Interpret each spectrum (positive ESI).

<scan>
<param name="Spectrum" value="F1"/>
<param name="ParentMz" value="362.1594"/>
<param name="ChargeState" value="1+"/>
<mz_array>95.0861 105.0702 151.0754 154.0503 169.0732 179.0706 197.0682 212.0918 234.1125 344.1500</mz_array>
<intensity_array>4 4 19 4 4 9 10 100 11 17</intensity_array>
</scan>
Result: Ion formula probably C19H24NO6+. Observed at 307 s.
Peak assignments: 105.0702 C8H9+; 151.0754 C9H11O2+; 179.0706 C10H11O3+; 197.0682 C9H11NO4+•; 212.0918 C10H14NO4+; 234.1125 C13H16NO3+; 344.1500 C19H22NO5+ (loss of H2O)

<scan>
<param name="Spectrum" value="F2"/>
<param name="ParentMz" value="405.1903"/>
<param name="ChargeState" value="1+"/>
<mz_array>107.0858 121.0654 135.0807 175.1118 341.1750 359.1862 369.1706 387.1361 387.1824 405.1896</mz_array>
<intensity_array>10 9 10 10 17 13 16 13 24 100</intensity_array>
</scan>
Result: Ion C22H29O7+, likely [M+H]+ of C22H28O7; structure open. Observed at 235 s.
Peak assignments: 107.0858 C8H11+; 121.0654 C8H9O+; 135.0807 C9H11O+; 175.1118 C12H15O+; 341.1750 C21H25O4+ (loss of CH2O2 + H2O); 359.1862 C21H27O5+ (loss of CH2O2); 369.1706 C22H25O5+ (loss of 2 H2O); 387.1824 C22H27O6+ (loss of H2O); 405.1896 precursor

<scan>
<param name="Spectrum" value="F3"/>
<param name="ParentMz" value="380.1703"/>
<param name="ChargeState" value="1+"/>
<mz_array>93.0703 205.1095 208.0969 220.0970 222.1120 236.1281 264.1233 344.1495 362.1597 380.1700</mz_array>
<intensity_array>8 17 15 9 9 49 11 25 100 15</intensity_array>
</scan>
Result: Ion C19H26NO7+; neutral C19H25NO7, RDBE 8; structure open. Observed at 306 s.
Peak assignments: 93.0703 C7H9+; 205.1095 C12H15NO2+•; 208.0969 C11H14NO3+; 220.0970 C12H14NO3+; 222.1120 C12H16NO3+; 236.1281 C13H18NO3+; 264.1233 C14H18NO4+; 344.1495 C19H22NO5+ (loss of 2 H2O); 362.1597 C19H24NO6+ (loss of H2O); 380.1700 precursor

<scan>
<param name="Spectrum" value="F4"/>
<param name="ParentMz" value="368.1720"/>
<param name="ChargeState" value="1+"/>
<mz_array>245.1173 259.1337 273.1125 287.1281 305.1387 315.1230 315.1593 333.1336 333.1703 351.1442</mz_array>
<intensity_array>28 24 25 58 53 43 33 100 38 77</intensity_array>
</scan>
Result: Ion C18H26NO7+, likely [M+NH4]+ of C18H22O7; structure open. Observed at 216 s.
Peak assignments: 245.1173 C15H17O3+; 259.1337 C16H19O3+; 273.1125 C16H17O4+ (loss of C2H9NO3); 287.1281 C17H19O4+ (loss of CH7NO3); 305.1387 C17H21O5+ (loss of CH5NO2); 315.1230 C18H19O5+ (loss of 2 H2O + NH3); 333.1336 C18H21O6+ (loss of H2O + NH3); 351.1442 C18H23O7+ (loss of NH3)

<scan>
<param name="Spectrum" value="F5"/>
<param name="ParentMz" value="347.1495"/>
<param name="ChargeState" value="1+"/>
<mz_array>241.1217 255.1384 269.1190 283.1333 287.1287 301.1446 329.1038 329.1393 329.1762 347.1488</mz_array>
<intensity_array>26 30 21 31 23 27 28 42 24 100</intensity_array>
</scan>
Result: Composition C19H23O6+; not identified further. Observed at 217 s.
Peak assignments: 241.1217 C16H17O2+; 255.1384 C17H19O2+ (loss of C2H4O4); 269.1190 C17H17O3+ (loss of C2H6O3); 283.1333 C18H19O3+ (loss of CH2O2 + H2O); 287.1287 C17H19O4+ (loss of C2H4O2); 301.1446 C18H21O4+ (loss of CH2O2); 329.1393 C19H21O5+ (loss of H2O); 347.1488 precursor

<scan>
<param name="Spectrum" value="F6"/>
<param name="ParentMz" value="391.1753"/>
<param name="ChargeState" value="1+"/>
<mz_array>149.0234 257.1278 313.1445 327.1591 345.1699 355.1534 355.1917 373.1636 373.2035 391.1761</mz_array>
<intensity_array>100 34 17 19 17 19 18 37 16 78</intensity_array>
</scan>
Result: Ion C21H27O7+, likely [M+H]+ of C21H26O7; structure open. Observed at 234 s.
Ranked candidates for C21H26O7 [M+H]+: 0.24 Salvinorin B, COC(=O)C1CC(O)C(=O)C2C1(C)CCC1C(=O)OC(c3ccoc3)CC12C; 0.76 something else
Peak assignments: 149.0234 C8H5O3+; 313.1445 C19H21O4+ (loss of C2H6O3); 327.1591 C20H23O4+ (loss of CH2O2 + H2O); 345.1699 C20H25O5+ (loss of CH2O2); 355.1534 C21H23O5+ (loss of 2 H2O); 391.1761 precursor

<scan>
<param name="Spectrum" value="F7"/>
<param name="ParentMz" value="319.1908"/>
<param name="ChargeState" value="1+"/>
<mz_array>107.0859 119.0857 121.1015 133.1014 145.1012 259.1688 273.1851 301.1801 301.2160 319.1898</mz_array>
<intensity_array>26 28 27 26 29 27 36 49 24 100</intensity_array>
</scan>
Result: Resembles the [M+H]+ spectrum of 3,8,12,16-tetramethyl-7,18-dioxatricyclo[13.3.0.06,8]octadeca-2,11,15-trien-17-one (CC1=CCCC2(C)OC2CCC(C)=CC2OC(=O)C(C)=C2CC1, m/z 317.2111); the precursor differs by +O -CH2. Formula C19H26O4, [M+H]+. The link is tentative. Observed at 297 s.
Peak assignments: 107.0859 C8H11+; 119.0857 C9H11+; 121.1015 C9H13+; 133.1014 C10H13+; 145.1012 C11H13+; 259.1688 C17H23O2+ (loss of C2H4O2); 273.1851 C18H25O2+ (loss of CH2O2); 301.1801 C19H25O3+ (loss of H2O); 319.1898 precursor

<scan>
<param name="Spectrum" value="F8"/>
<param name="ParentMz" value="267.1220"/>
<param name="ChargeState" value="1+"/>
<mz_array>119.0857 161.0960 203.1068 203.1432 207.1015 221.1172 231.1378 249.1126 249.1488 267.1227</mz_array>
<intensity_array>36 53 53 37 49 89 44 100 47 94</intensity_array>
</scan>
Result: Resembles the [M+H]+ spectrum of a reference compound (CC(C(=O)O)=C1CCC2(C)CCC(=O)C(C)C2C1=O, m/z 265.1434); the precursor differs by +O -CH2. Ion C14H19O5+, neutral C14H18O5. The scaffold is a hypothesis. Observed at 215 s.
Peak assignments: 119.0857 C9H11+; 161.0960 C11H13O+; 203.1068 C13H15O2+ (loss of CH2O2 + H2O); 207.1015 C12H15O3+ (loss of C2H4O2); 221.1172 C13H17O3+ (loss of CH2O2); 249.1126 C14H17O4+ (loss of H2O); 267.1227 precursor

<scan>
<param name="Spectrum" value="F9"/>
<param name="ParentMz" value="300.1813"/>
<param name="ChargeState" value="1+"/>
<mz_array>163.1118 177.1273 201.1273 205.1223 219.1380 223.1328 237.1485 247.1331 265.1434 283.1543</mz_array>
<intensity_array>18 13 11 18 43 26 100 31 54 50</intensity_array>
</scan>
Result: Ion C15H26NO5+, likely [M+NH4]+ of C15H22O5; structure open. Observed at 253 s.
Peak assignments: 163.1118 C11H15O+; 177.1273 C12H17O+; 201.1273 C14H17O+ (loss of CH9NO4); 205.1223 C13H17O2+ (loss of C2H9NO3); 219.1380 C14H19O2+ (loss of CH7NO3); 223.1328 C13H19O3+ (loss of C2H7NO2); 237.1485 C14H21O3+ (loss of CH5NO2); 247.1331 C15H19O3+ (loss of 2 H2O + NH3); 265.1434 C15H21O4+ (loss of H2O + NH3); 283.1543 C15H23O5+ (loss of NH3)

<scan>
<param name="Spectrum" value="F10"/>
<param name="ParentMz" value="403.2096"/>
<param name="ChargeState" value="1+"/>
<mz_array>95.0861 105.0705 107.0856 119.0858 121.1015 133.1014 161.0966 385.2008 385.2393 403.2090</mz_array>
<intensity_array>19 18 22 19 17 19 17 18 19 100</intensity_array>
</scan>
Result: Ion C21H32NaO6+, likely [M+Na]+ of C21H32O6; structure open. Observed at 296 s.
Peak assignments: 95.0861 C7H11+; 105.0705 C8H9+; 107.0856 C8H11+; 119.0858 C9H11+; 121.1015 C9H13+; 133.1014 C10H13+; 161.0966 C11H13O+; 385.2008 C21H30NaO5+ (loss of H2O); 403.2090 precursor

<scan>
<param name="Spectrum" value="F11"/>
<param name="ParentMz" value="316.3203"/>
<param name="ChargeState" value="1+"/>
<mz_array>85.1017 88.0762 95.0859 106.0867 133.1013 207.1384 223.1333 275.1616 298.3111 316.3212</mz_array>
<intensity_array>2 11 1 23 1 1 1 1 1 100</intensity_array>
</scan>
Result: Composition C19H42NO2+; not identified further. Observed at 287 s.
Peak assignments: 85.1017 C6H13+; 95.0859 C7H11+; 298.3111 C19H40NO+ (loss of H2O); 316.3212 precursor

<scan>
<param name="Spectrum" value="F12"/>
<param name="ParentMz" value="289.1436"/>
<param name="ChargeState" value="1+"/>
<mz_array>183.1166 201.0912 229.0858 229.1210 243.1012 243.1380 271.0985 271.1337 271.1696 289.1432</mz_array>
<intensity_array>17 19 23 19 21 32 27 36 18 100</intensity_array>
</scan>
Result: Composition C17H21O4+; not identified further. Observed at 243 s.
Peak assignments: 183.1166 C14H15+; 201.0912 C13H13O2+ (loss of C4H8O2); 229.0858 C14H13O3+ (loss of C3H8O); 243.1012 C15H15O3+ (loss of C2H6O); 243.1380 C16H19O2+ (loss of CH2O2); 271.1337 C17H19O3+ (loss of H2O); 289.1432 precursor

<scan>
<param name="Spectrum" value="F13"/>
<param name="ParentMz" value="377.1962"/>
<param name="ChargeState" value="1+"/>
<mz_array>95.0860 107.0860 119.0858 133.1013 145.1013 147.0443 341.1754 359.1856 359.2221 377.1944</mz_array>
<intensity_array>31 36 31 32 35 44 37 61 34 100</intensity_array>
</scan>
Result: Unassigned. Observed at 274 s.

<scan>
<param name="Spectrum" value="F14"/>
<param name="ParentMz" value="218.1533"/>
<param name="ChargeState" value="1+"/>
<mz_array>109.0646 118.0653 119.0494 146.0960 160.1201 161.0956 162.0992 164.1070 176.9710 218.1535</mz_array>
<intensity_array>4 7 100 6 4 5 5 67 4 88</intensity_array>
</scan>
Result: Ion C14H20NO+, likely [M+H]+ of C14H19NO; structure open. Likely class: Benzene and substituted derivatives. Observed at 315 s.
Peak assignments: 118.0653 C8H8N+; 119.0494 C8H7O+ (loss of C6H13N); 146.0960 C10H12N+ (loss of C4H8O); 164.1070 C10H14NO+ (loss of C4H6); 218.1535 precursor

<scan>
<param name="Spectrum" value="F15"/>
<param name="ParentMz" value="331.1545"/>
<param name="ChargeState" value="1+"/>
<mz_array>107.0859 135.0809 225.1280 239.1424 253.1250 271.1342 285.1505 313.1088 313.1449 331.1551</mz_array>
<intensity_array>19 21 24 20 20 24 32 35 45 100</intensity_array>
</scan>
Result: Composition C19H23O5+; not identified further. Observed at 236 s.
Peak assignments: 107.0859 C8H11+; 135.0809 C9H11O+; 225.1280 C16H17O+; 271.1342 C17H19O3+ (loss of C2H4O2); 285.1505 C18H21O3+ (loss of CH2O2); 313.1449 C19H21O4+ (loss of H2O); 331.1551 precursor

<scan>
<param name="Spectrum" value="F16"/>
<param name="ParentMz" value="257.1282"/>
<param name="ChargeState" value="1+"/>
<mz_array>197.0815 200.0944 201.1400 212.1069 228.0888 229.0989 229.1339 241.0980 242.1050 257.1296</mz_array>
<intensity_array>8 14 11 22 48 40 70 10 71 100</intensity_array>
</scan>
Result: Composition C15H17N2O2+; not identified further. Observed at 262 s.
Peak assignments: 200.0944 C12H12N2O+•; 201.1400 C13H17N2+ (loss of C2O2); 212.1069 C14H14NO+ (loss of CH3NO); 228.0888 C13H12N2O2+•; 229.0989 C13H13N2O2+ (loss of C2H4); 229.1339 C14H17N2O+ (loss of CO); 241.0980 C14H13N2O2+ (loss of CH4); 242.1050 C14H14N2O2+•; 257.1296 precursor

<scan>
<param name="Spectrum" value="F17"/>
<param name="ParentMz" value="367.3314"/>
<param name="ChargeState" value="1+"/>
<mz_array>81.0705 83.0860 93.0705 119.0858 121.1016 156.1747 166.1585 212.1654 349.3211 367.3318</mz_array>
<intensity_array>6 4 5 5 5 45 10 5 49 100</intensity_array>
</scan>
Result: Composition C22H43N2O2+; not identified further. Observed at 312 s.
Peak assignments: 81.0705 C6H9+; 83.0860 C6H11+; 93.0705 C7H9+; 119.0858 C9H11+; 121.1016 C9H13+; 156.1747 C10H22N+; 212.1654 C12H22NO2+; 349.3211 C22H41N2O+ (loss of H2O); 367.3318 precursor

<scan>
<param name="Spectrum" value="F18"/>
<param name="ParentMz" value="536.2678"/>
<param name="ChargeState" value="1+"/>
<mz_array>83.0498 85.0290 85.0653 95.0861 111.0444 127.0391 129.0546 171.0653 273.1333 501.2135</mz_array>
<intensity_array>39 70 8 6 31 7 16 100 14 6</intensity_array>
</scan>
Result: Ion C24H42NO12+, likely [M+NH4]+ of C24H38O12; structure open. Observed at 262 s.
Peak assignments: 83.0498 C5H7O+; 85.0290 C4H5O2+; 85.0653 C5H9O+; 95.0861 C7H11+; 111.0444 C6H7O2+; 127.0391 C6H7O3+; 129.0546 C6H9O3+; 171.0653 C8H11O4+; 273.1333 C13H21O6+

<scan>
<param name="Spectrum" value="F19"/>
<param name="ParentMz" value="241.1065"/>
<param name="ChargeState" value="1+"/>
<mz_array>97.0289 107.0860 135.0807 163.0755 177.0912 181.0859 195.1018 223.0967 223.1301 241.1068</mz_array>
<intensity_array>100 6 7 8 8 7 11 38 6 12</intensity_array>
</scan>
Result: Ion C12H17O5+, likely [M+H]+ of C12H16O5; structure open. Observed at 216 s.
Peak assignments: 97.0289 C5H5O2+; 107.0860 C8H11+; 135.0807 C9H11O+; 163.0755 C10H11O2+ (loss of C2H6O3); 177.0912 C11H13O2+ (loss of CH2O2 + H2O); 181.0859 C10H13O3+ (loss of C2H4O2); 195.1018 C11H15O3+ (loss of CH2O2); 223.0967 C12H15O4+ (loss of H2O); 241.1068 precursor

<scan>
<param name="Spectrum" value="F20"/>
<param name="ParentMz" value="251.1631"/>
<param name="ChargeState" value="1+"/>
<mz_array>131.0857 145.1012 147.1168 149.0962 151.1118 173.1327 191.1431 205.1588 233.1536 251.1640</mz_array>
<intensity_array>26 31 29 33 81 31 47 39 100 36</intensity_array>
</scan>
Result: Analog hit: parthenolide | C=C1C(=O)OC2C1CCC(C)=CCCC1(C)OC21 | [M+H]+ | delta +2.0157 | +H2. Ion C15H23O3+, neutral C15H22O3. Suggests two more hydrogens (a reduced form). The link is tentative. Observed at 294 s.
Peak assignments: 131.0857 C10H11+; 145.1012 C11H13+; 147.1168 C11H15+; 149.0962 C10H13O+; 173.1327 C13H17+ (loss of C2H6O3); 191.1431 C13H19O+ (loss of C2H4O2); 205.1588 C14H21O+ (loss of CH2O2); 233.1536 C15H21O2+ (loss of H2O); 251.1640 precursor

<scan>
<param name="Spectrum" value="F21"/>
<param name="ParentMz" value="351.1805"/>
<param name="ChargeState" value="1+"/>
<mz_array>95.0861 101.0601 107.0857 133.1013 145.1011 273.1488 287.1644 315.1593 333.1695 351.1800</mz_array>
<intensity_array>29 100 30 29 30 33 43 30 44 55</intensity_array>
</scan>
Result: Ion C19H27O6+, likely [M+H]+ of C19H26O6; structure open. Observed at 259 s.
Peak assignments: 95.0861 C7H11+; 101.0601 C5H9O2+; 107.0857 C8H11+; 133.1013 C10H13+; 145.1011 C11H13+; 273.1488 C17H21O3+ (loss of C2H6O3); 287.1644 C18H23O3+ (loss of CH2O2 + H2O); 315.1593 C19H23O4+ (loss of 2 H2O); 333.1695 C19H25O5+ (loss of H2O); 351.1800 precursor

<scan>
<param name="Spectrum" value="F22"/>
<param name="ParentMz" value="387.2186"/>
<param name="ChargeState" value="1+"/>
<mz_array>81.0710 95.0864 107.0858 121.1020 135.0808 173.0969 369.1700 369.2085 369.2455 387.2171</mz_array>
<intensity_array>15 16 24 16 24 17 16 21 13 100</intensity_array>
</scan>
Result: Composition C23H31O5+; not identified further. Observed at 300 s.
Peak assignments: 81.0710 C6H9+; 95.0864 C7H11+; 107.0858 C8H11+; 121.1020 C9H13+; 135.0808 C9H11O+; 173.0969 C12H13O+; 369.2085 C23H29O4+ (loss of H2O); 387.2171 precursor

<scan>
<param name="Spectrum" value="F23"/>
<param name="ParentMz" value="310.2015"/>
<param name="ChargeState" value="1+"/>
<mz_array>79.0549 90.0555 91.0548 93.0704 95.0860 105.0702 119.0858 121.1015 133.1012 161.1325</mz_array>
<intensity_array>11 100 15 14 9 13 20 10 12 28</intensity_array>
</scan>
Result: Ion C17H28NO4+, likely [M+H]+ of C17H27NO4; structure open. Likely class: Carboxylic acids and derivatives. Observed at 293 s.
Peak assignments: 79.0549 C6H7+; 90.0555 C3H8NO2+; 91.0548 C7H7+; 93.0704 C7H9+; 95.0860 C7H11+; 105.0702 C8H9+; 119.0858 C9H11+; 121.1015 C9H13+; 133.1012 C10H13+; 161.1325 C12H17+

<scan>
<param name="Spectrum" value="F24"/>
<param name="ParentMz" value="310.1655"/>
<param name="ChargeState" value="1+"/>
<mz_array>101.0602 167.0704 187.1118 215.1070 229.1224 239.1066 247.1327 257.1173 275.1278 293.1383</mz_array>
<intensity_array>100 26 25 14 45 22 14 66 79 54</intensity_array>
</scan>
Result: Ion C16H24NO5+, likely [M+NH4]+ of C16H20O5; structure open. Observed at 241 s.
Peak assignments: 101.0602 C5H9O2+; 167.0704 C9H11O3+; 187.1118 C13H15O+; 215.1070 C14H15O2+ (loss of C2H9NO3); 229.1224 C15H17O2+ (loss of CH7NO3); 239.1066 C16H15O2+ (loss of H9NO3); 247.1327 C15H19O3+ (loss of CH5NO2); 257.1173 C16H17O3+ (loss of 2 H2O + NH3); 275.1278 C16H19O4+ (loss of H2O + NH3); 293.1383 C16H21O5+ (loss of NH3)

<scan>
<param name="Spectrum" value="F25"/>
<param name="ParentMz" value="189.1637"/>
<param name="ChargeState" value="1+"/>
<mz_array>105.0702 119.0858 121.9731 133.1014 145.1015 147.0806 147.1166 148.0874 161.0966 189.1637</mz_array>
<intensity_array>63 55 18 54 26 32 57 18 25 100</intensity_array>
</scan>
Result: Composition C14H21+; not identified further. Observed at 312 s.
Peak assignments: 105.0702 C8H9+ (loss of C6H12); 119.0858 C9H11+ (loss of C5H10); 133.1014 C10H13+ (loss of C4H8); 145.1015 C11H13+ (loss of C3H8); 147.1166 C11H15+ (loss of C3H6); 189.1637 precursor

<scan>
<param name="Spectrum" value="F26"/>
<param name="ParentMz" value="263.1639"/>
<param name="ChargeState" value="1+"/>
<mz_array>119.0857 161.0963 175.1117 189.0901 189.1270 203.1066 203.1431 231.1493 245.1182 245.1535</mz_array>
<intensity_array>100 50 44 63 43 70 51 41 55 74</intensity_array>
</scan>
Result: Not annotated. Observed at 299 s.

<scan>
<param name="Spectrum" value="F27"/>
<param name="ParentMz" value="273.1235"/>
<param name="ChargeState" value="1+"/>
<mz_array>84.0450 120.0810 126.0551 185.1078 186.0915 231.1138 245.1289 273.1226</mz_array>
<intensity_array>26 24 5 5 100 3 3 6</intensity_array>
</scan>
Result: Ion C15H17N2O3+; neutral C15H16N2O3, RDBE 9; structure open. Observed at 200 s.
Peak assignments: 84.0450 C4H6NO+; 120.0810 C8H10N+; 126.0551 C6H8NO2+; 185.1078 C12H13N2+ (loss of C3H4O3); 186.0915 C12H12NO+ (loss of C3H5NO2); 273.1226 precursor

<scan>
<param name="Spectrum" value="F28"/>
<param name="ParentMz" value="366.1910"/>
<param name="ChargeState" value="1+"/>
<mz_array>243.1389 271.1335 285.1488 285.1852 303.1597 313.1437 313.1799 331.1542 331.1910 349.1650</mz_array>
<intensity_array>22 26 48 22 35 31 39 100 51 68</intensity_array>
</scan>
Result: Ion C19H28NO6+, likely [M+NH4]+ of C19H24O6; structure open. Observed at 251 s.
Peak assignments: 243.1389 C16H19O2+; 271.1335 C17H19O3+ (loss of C2H9NO3); 285.1488 C18H21O3+ (loss of CH7NO3); 303.1597 C18H23O4+ (loss of CH5NO2); 313.1437 C19H21O4+ (loss of 2 H2O + NH3); 331.1542 C19H23O5+ (loss of H2O + NH3); 349.1650 C19H25O6+ (loss of NH3)

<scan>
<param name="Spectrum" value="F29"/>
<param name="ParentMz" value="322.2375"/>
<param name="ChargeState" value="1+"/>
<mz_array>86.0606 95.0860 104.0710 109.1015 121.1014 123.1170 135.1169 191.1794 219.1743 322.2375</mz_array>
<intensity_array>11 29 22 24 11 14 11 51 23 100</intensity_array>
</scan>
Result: Composition C19H32NO3+; not identified further. Observed at 308 s.
Peak assignments: 86.0606 C4H8NO+; 95.0860 C7H11+; 104.0710 C4H10NO2+; 109.1015 C8H13+; 121.1014 C9H13+; 123.1170 C9H15+; 135.1169 C10H15+; 191.1794 C14H23+; 219.1743 C15H23O+; 322.2375 precursor

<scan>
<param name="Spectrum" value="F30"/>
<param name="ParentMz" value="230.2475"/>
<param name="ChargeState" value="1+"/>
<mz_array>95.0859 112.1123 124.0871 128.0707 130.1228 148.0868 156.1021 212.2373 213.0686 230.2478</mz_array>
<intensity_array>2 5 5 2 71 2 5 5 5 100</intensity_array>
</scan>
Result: Ion C14H32NO+, likely [M+H]+ of C14H31NO; structure open. Observed at 284 s.
Peak assignments: 112.1123 C7H14N+; 130.1228 C7H16NO+; 212.2373 C14H30N+ (loss of H2O); 230.2478 precursor

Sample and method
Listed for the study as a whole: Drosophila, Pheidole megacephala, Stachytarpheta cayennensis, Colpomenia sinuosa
Mass spectrometer: Q Exactive
Sample: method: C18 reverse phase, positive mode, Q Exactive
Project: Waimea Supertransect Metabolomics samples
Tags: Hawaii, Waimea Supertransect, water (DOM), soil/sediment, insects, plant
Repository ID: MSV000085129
